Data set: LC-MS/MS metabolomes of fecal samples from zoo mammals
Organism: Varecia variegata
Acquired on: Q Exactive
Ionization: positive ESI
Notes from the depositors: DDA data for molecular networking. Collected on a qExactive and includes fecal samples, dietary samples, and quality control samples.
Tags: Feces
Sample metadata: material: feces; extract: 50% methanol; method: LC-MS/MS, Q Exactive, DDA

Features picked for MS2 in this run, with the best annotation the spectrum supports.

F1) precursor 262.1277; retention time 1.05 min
216.1228 999 C10H18NO4+
244.1176 728 C11H18NO5+
262.1269 400 C11H20NO6+ (precursor)
118.0861 315 C5H12NO2+
72.0808 310 C4H10N+
198.1124 239 C10H16NO3+
130.0863 212 C6H12NO2+
127.0389 145 C6H7O3+
97.0285 131 C5H5O2+
234.1329 111 C10H20NO5+
196.0968 103 C10H14NO3+
84.0807 91 C5H10N+
149.0122 82
143.0574 75
216.0319 69
161.0684 64
164.9851 63
136.0753 60 C8H10NO+
69.0337 60 C4H5O+
102.0911 57 C5H12NO+
85.0281 48 C4H5O2+
221.0095 46
Best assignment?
Composition C11H20NO6+; not identified further.

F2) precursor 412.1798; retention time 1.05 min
262.1280 999 C11H20NO6+
244.1176 955 C11H18NO5+
216.1227 315 C10H18NO4+
73.0284 168 C3H5O2+
118.0861 120 C5H12NO2+
234.1330 92 C10H20NO5+
196.0964 56 C10H14NO3+
198.1121 48 C10H16NO3+
72.0809 42 C4H10N+
115.0390 39
348.1643 37
57.0339 35
97.0284 32
What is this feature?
Composition C16H30NO11+; not identified further.

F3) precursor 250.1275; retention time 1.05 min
186.1123 999 C9H16NO3+
232.1177 729 C10H18NO5+
214.1071 376 C10H16NO4+
176.9742 369
221.0104 273
174.9756 260
204.1225 229 C9H18NO4+
175.9773 194
205.0657 191
97.0281 176 C5H5O2+
72.0809 132 C4H10N+
201.9926 128
168.1021 114 C9H14NO2+
171.9819 63
132.0656 60 C5H10NO3+
131.0574 59
233.0006 58
187.0546 54
222.0134 48
85.0284 47 C4H5O2+
164.9849 46
158.9815 41
What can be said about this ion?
C10H20NO6+; most likely C10H19NO6 as [M+H]+. No structure assigned. Likely class: Carboxylic acids and derivatives.

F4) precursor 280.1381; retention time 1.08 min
262.1281 999 C11H20NO6+
216.1227 793 C10H18NO4+
244.1176 780 C11H18NO5+
118.0862 386 C5H12NO2+
130.0862 331 C6H12NO2+
72.0807 213 C4H10N+
234.1332 208 C10H20NO5+
198.1124 126 C10H16NO3+
127.0389 110
196.0966 87 C10H14NO3+
97.0283 68 C5H5O2+
164.9841 65
238.9760 62
84.0807 61 C5H10N+
102.0911 58 C5H12NO+
149.0231 57
221.0104 46
143.0577 42
239.0199 41
69.0335 34
161.0681 32
85.0284 30 C4H5O2+
Identity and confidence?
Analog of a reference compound (CC(C)(C)C(N)C(=O)OCC(=O)C(O)C(O)C(O)CO); mass difference -14.0157, -CH2. 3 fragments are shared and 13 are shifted. Formula C11H21NO7, [M+H]+. The scaffold is a hypothesis.

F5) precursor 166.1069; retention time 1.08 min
149.0807 999 C6H13O4+
131.0702 300 C6H11O3+
75.0440 275 C3H7O2+
57.0338 200 C3H5O+
123.0440 170
149.0121 120
74.0236 120
87.0441 96 C4H7O2+
131.0013 86
146.9736 70
119.0490 46
101.0596 45 C5H9O2+
147.9760 44
121.0648 40
116.9634 39
125.9536 36
138.0548 36
90.9478 35
84.9594 34
124.0477 34
166.1074 30 C6H16NO4+ (precursor)
83.0604 21
Best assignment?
C6H16NO4+; most likely C6H12O4 as [M+NH4]+. No structure assigned.
Chance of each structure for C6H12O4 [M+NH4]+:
0.12 Glycerol 1-propanoate, CCC(=O)OCC(O)CO
0.11 3-(oxiran-2-ylmethoxy)propane-1,2-diol, OCC(O)COCC1CO1
0.07 2-(2-hydroxyethyl)-1,3-dioxan-5-ol, OCCC1OCC(O)CO1
0.05 [5-(hydroxymethyl)-1,4-dioxan-2-yl]methanol, OCC1COC(CO)CO1
0.65 none of these

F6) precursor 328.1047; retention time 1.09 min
244.0634 999 C10H14NO4S+
210.0759 635 C10H12NO4+
180.0654 613 C9H10NO3+
228.0860 258 C10H14NO5+
152.0345 180 C7H6NO3+
166.0530 179 C5H12NO3S+
166.0861 166 C9H12NO2+
149.0266 165 C5H9O3S+
99.0441 130 C5H7O2+
226.0529 125 C10H12NO3S+
292.0841 110 C11H18NO6S+
136.0756 108 C8H10NO+
164.0706 92 C9H10NO2+
69.0336 89 C4H5O+
182.0449 87 C8H8NO4+
274.0731 84
81.0335 70 C5H5O+
178.0530 56 C6H12NO3S+
182.0812 55 C9H12NO3+
192.0649 55 C10H10NO3+
131.0160 51 C5H7O2S+
184.0967 49 C9H14NO3+
What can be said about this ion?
C11H22NO8S+; most likely C11H21NO8S as [M+H]+. No structure assigned. Likely class: Carboxylic acids and derivatives.
Chance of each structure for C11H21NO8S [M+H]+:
0.13 CS(=O)CCC(NCC(=O)C(O)C(O)C(O)CO)C(=O)O (in silico)
0.87 none of these

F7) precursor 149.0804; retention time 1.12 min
57.0338 999 C3H5O+
75.0440 650 C3H7O2+
87.0440 463 C4H7O2+
131.0702 305 C6H11O3+
149.0808 230 C6H13O4+ (precursor)
59.0494 168 C3H7O+
101.0596 117 C5H9O2+
83.0491 83 C5H7O+
112.0279 73
131.0016 65
112.9907 56
73.0284 32 C3H5O2+
55.0546 30 C4H7+
121.0335 30
130.9663 30
90.9034 29
56.9651 27
89.9399 26
Best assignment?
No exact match. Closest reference: Ethylene glycol diglycidyl ether, C(COCC1CO1)OCC1CO1 ([M+H]+ 175.0965), shifted by -26.0157 (-C2H2). 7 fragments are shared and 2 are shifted. That gives C6H12O4 ([M+H]+). Treat the relationship as a lead only. Co-elutes with F5, which gives this ion as a fragment: possibly formed in the source.

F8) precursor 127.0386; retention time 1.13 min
127.0390 999 C6H7O3+ (precursor)
81.0334 828 C5H5O+
109.0284 398 C6H5O2+
84.0150 272
81.0698 247
71.0492 191 C4H7O+
93.0202 176
53.0389 158 C4H5+
99.0439 157 C5H7O2+
85.0283 133 C4H5O2+
69.0336 125 C4H5O+
57.0338 80 C3H5O+
71.0128 73 C3H3O2+
90.9030 73
109.0648 68
104.0391 63
95.0339 58
109.1013 53
85.0647 45
67.0544 43
83.0491 40 C5H7O+
75.0097 39
What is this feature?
Composition C6H7O3+; not identified further.

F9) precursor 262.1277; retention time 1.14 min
216.1228 999 C10H18NO4+
244.1177 722 C11H18NO5+
262.1280 414 C11H20NO6+ (precursor)
72.0808 400 C4H10N+
118.0862 383 C5H12NO2+
130.0862 283 C6H12NO2+
198.1123 276 C10H16NO3+
127.0389 167 C6H7O3+
234.1334 114 C10H20NO5+
84.0808 108 C5H10N+
97.0284 98 C5H5O2+
196.0968 97 C10H14NO3+
102.0913 80 C5H12NO+
143.0577 79
161.0682 71
69.0336 52 C4H5O+
150.0912 50 C9H12NO+
85.0284 49 C4H5O2+
114.0913 36
180.1020 34
145.0492 31
154.0860 29
Best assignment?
Composition C11H20NO6+; not identified further.

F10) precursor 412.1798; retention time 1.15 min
262.1281 999 C11H20NO6+
244.1177 945 C11H18NO5+
216.1228 350 C10H18NO4+
73.0284 174 C3H5O2+
234.1333 101 C10H20NO5+
118.0861 94 C5H12NO2+
196.0969 58 C10H14NO3+
198.1123 56 C10H16NO3+
115.0389 43 C5H7O3+
97.0284 42 C5H5O2+
57.0337 38
130.0862 35
Annotation?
Composition C16H30NO11+; not identified further.

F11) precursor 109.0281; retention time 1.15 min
81.0334 999 C5H5O+
53.0389 308 C4H5+
72.9371 163
67.0543 131
109.0284 76 C6H5O2+ (precursor)
90.9477 72
81.0698 63
79.0541 28
Best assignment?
Composition C6H5O2+; not identified further.
Chance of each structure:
0.09 5-Hydroxymethyl-2-furancarboxaldehyde, O=Cc1ccc(CO)o1 as [M+H-H2O]+
0.04 pyrylium-3-carbaldehyde, O=Cc1ccc[o+]c1 as [M]+
0.04 1,4-benzoquinone, O=C1C=CC(=O)C=C1 as [M+H]+
0.04 4-oxohexa-2,5-dienoic acid, C=CC(=O)C=CC(=O)O as [M+H-H2O]+
0.79 none of these

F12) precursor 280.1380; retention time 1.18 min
262.1281 999 C11H20NO6+
244.1177 778 C11H18NO5+
216.1228 747 C10H18NO4+
118.0861 392 C5H12NO2+
130.0862 250
72.0808 188 C4H10N+
234.1331 184 C10H20NO5+
198.1124 133 C10H16NO3+
127.0388 99 C6H7O3+
196.0963 78 C10H14NO3+
97.0282 51 C5H5O2+
84.0808 44
102.0912 42
143.0575 40
161.0688 33
85.0287 31 C4H5O2+
114.0914 27 C6H12NO+
238.9765 25
69.0336 24
145.0495 23
Best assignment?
Level 3: related to the [M+H]+ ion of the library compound, CC(C)CC(NC(C=O)C(O)C(O)C(O)CO)C(=O)O, with -CH2 (-14.0157 Da). (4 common, 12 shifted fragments) Ion C11H22NO7+, neutral C11H21NO7. Reads as one CH2 fewer (demethylated form or lower homolog). Treat the relationship as a lead only.

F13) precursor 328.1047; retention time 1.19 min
244.0634 999 C10H14NO4S+
210.0761 720 C10H12NO4+
180.0653 620 C9H10NO3+
228.0868 259 C10H14NO5+
152.0340 216 C7H6NO3+
149.0266 194 C5H9O3S+
166.0863 154 C9H12NO2+
166.0535 145 C5H12NO3S+
292.0847 111 C11H18NO6S+
309.1152 109
226.0523 107 C10H12NO3S+
99.0440 106 C5H7O2+
178.0527 105 C6H12NO3S+
184.0969 61 C9H14NO3+
131.0155 60 C5H7O2S+
233.0358 54
69.0335 53 C4H5O+
136.0756 53 C8H10NO+
114.0551 51 C5H8NO2+
150.0549 48 C8H8NO2+
81.0336 46 C5H5O+
56.0498 45 C3H6N+
Which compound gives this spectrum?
C11H22NO8S+; most likely C11H21NO8S as [M+H]+. No structure assigned.
Chance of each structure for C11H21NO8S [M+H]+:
0.13 CS(=O)CCC(NCC(=O)C(O)C(O)C(O)CO)C(=O)O (in silico)
0.87 none of these

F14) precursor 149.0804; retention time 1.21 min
57.0338 999 C3H5O+
75.0440 599 C3H7O2+
87.0440 443 C4H7O2+
131.0702 350 C6H11O3+
149.0808 263 C6H13O4+ (precursor)
59.0494 158 C3H7O+
101.0597 118 C5H9O2+
83.0490 74 C5H7O+
131.0014 62
112.9909 51
112.0278 39
130.9664 32
73.0284 31 C3H5O2+
131.9297 30
55.0545 28 C4H7+
89.0598 24 C4H9O2+
89.9398 24
56.9652 24
90.9031 23
What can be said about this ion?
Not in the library, but it fragments like Ethylene glycol diglycidyl ether (C(COCC1CO1)OCC1CO1) offset by -26.0157 = -C2H2. (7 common, 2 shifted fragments) Formula C6H12O4, [M+H]+. Treat the relationship as a lead only.

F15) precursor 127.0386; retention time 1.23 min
127.0389 999 C6H7O3+ (precursor)
81.0335 820 C5H5O+
109.0284 346 C6H5O2+
81.0698 270
71.0492 219 C4H7O+
84.0150 199
93.0203 165
99.0440 163 C5H7O2+
85.0283 144 C4H5O2+
53.0389 138 C4H5+
104.0391 130
90.9032 111
69.0336 95 C4H5O+
71.0129 90 C3H3O2+
85.0646 78
109.0648 69
108.9138 66
57.0338 65 C3H5O+
109.1011 59
55.0182 50 C3H3O+
79.0542 47
55.0546 40 C4H7+
Best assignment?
Composition C6H7O3+; not identified further.

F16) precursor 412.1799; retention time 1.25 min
262.1282 999 C11H20NO6+
244.1177 862 C11H18NO5+
216.1229 310 C10H18NO4+
73.0284 180 C3H5O2+
234.1331 103 C10H20NO5+
118.0863 97 C5H12NO2+
57.0339 44 C3H5O+
348.1631 42
130.0865 41 C6H12NO2+
196.0969 40 C10H14NO3+
72.0809 40 C4H10N+
198.1123 40
97.0284 32
Annotation?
Composition C16H30NO11+; not identified further. Likely class: Carboxylic acids and derivatives.

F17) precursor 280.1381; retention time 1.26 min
262.1281 999 C11H20NO6+
216.1228 895 C10H18NO4+
244.1177 777 C11H18NO5+
118.0862 280 C5H12NO2+
130.0862 259 C6H12NO2+
234.1334 210 C10H20NO5+
72.0808 183 C4H10N+
198.1122 139 C10H16NO3+
196.0969 72 C10H14NO3+
127.0388 69
84.0808 61 C5H10N+
97.0283 56 C5H5O2+
221.0107 46
143.0575 45
238.9771 41
161.0682 39
102.0913 38 C5H12NO+
85.0284 26 C4H5O2+
164.9847 25
145.0493 25
69.0336 21
What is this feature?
Level 3: related to the [M+H]+ ion of a known compound, CC(C)(C)C(N)C(=O)OCC(=O)C(O)C(O)C(O)CO, with -CH2 (-14.0157 Da). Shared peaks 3, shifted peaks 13. So [M+H]+ of C11H21NO7. Suggests one CH2 fewer (demethylated form or lower homolog). Treat the relationship as a lead only.

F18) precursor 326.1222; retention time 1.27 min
280.1170 999 C14H18NO5+
165.0546 799 C9H9O3+
308.1117 776 C15H18NO6+
136.0757 636 C8H10NO+
148.0757 511 C9H10NO+
182.0809 370 C9H12NO3+
233.0331 290
127.0390 285 C6H7O3+
97.0285 273 C5H5O2+
229.0183 239
194.0811 233 C10H12NO3+
123.0440 213 C7H7O2+
262.1065 201 C14H16NO4+
144.0653 201 C6H10NO3+
205.0388 185
326.1227 178 C15H20NO7+ (precursor)
147.0437 164 C9H7O2+
206.9403 106
251.0441 88
85.0283 86 C4H5O2+
107.0491 85 C7H7O+
143.0572 74
Identity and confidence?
Composition C15H20NO7+; not identified further.

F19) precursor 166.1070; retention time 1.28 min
149.0808 999 C6H13O4+
131.0703 322 C6H11O3+
75.0440 222 C3H7O2+
57.0338 179 C3H5O+
149.0121 132
87.0440 106 C4H7O2+
123.0438 85
131.0017 72
146.9736 62
101.0598 45 C5H9O2+
120.0808 43
84.9596 42
166.1076 40 C6H16NO4+ (precursor)
116.9635 38
121.0647 33
93.0547 32
147.9754 32
90.9477 30
93.0699 27
119.0488 25
Which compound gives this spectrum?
C6H16NO4+; most likely C6H12O4 as [M+NH4]+. No structure assigned.
Chance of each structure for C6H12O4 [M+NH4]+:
0.12 Glycerol 1-propanoate, CCC(=O)OCC(O)CO
0.11 3-(oxiran-2-ylmethoxy)propane-1,2-diol, OCC(O)COCC1CO1
0.07 2-(2-hydroxyethyl)-1,3-dioxan-5-ol, OCCC1OCC(O)CO1
0.05 [5-(hydroxymethyl)-1,4-dioxan-2-yl]methanol, OCC1COC(CO)CO1
0.65 none of these

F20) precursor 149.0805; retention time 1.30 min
57.0338 999 C3H5O+
75.0441 639 C3H7O2+
87.0441 438 C4H7O2+
131.0703 285 C6H11O3+
149.0809 229 C6H13O4+ (precursor)
59.0494 138 C3H7O+
101.0597 107 C5H9O2+
131.0015 61
83.0493 60 C5H7O+
112.9912 54
112.0284 46
131.9299 32
90.9031 31
56.9651 31
121.0335 28
73.0285 26 C3H5O2+
Annotation?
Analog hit: Ethylene glycol diglycidyl ether | C(COCC1CO1)OCC1CO1 | [M+H]+ | delta -26.0157 | -C2H2. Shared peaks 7, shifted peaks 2. So [M+H]+ of C6H12O4. Treat the relationship as a lead only. May be an in-source fragment of F19.

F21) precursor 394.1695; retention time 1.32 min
244.1178 999 C11H18NO5+
262.1281 894 C11H20NO6+
216.1228 436 C10H18NO4+
73.0284 275 C3H5O2+
234.1334 90 C10H20NO5+
196.0968 86 C10H14NO3+
118.0862 86 C5H12NO2+
72.0809 83 C4H10N+
198.1123 71 C10H16NO3+
97.0288 34
348.1623 34
115.0391 32
57.0339 32
221.0100 23
130.0862 20
55.9349 20
Annotation?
Composition C16H28NO10+; not identified further.

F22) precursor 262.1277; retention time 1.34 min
216.1228 999 C10H18NO4+
244.1177 681 C11H18NO5+
262.1268 388 C11H20NO6+ (precursor)
72.0808 318 C4H10N+
198.1123 256 C10H16NO3+
118.0862 245 C5H12NO2+
97.0284 163 C5H5O2+
130.0863 154 C6H12NO2+
127.0390 137 C6H7O3+
196.0963 134 C10H14NO3+
176.0007 88
234.1341 87 C10H20NO5+
84.0806 87 C5H10N+
143.0576 81
149.0122 71
150.0913 68 C9H12NO+
161.0686 64
69.0336 61 C4H5O+
102.0914 55 C5H12NO+
186.9859 52
164.9849 48
99.0441 48 C5H7O2+
Best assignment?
Composition C11H20NO6+; not identified further.

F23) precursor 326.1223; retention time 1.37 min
280.1176 999 C14H18NO5+
308.1120 741 C15H18NO6+
165.0547 729 C9H9O3+
233.0329 489
136.0755 449 C8H10NO+
148.0756 440 C9H10NO+
182.0810 424 C9H12NO3+
127.0389 230 C6H7O3+
326.1226 222 C15H20NO7+ (precursor)
97.0283 200 C5H5O2+
194.0812 195 C10H12NO3+
262.1072 187 C14H16NO4+
144.0654 171 C6H10NO3+
205.0375 152 C10H7NO4+•
123.0440 147 C7H7O2+
107.0490 136 C7H7O+
147.0439 129 C9H7O2+
85.0284 129 C4H5O2+
214.0859 127 C13H12NO2+
260.0914 122 C14H14NO4+
251.0438 110
69.0337 96 C4H5O+
Identity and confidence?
Composition C15H20NO7+; not identified further.

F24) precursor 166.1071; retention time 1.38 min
149.0808 999 C6H13O4+
75.0441 351 C3H7O2+
131.0703 279 C6H11O3+
57.0338 223 C3H5O+
149.0122 147
120.0809 106
84.9596 94
123.0442 93
87.0439 93 C4H7O2+
131.0017 74
125.9536 69
101.0600 66 C5H9O2+
119.0490 60
93.0546 53 C3H9O3+
121.0647 40
147.0439 37
83.0491 36
59.0494 23
166.1078 22 C6H16NO4+ (precursor)
142.9671 20
Best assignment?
C6H16NO4+; most likely C6H12O4 as [M+NH4]+. No structure assigned.
Chance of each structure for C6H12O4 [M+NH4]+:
0.12 Glycerol 1-propanoate, CCC(=O)OCC(O)CO
0.11 3-(oxiran-2-ylmethoxy)propane-1,2-diol, OCC(O)COCC1CO1
0.07 2-(2-hydroxyethyl)-1,3-dioxan-5-ol, OCCC1OCC(O)CO1
0.05 [5-(hydroxymethyl)-1,4-dioxan-2-yl]methanol, OCC1COC(CO)CO1
0.65 none of these

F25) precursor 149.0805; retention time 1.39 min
57.0338 999 C3H5O+
75.0441 617 C3H7O2+
87.0440 375 C4H7O2+
131.0703 250 C6H11O3+
149.0809 173 C6H13O4+ (precursor)
59.0493 119 C3H7O+
101.0598 94 C5H9O2+
83.0490 56 C5H7O+
112.0279 56
112.9910 34
131.0014 33
93.0546 24 C3H9O3+
55.0547 24 C4H7+
131.9300 23
105.0546 22 C4H9O3+
Identity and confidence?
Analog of Ethylene glycol diglycidyl ether (C(COCC1CO1)OCC1CO1); mass difference -26.0157, -C2H2. 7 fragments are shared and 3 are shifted. Likely C6H12O4, observed as [M+H]+. The scaffold is a hypothesis. May be an in-source fragment of F24.
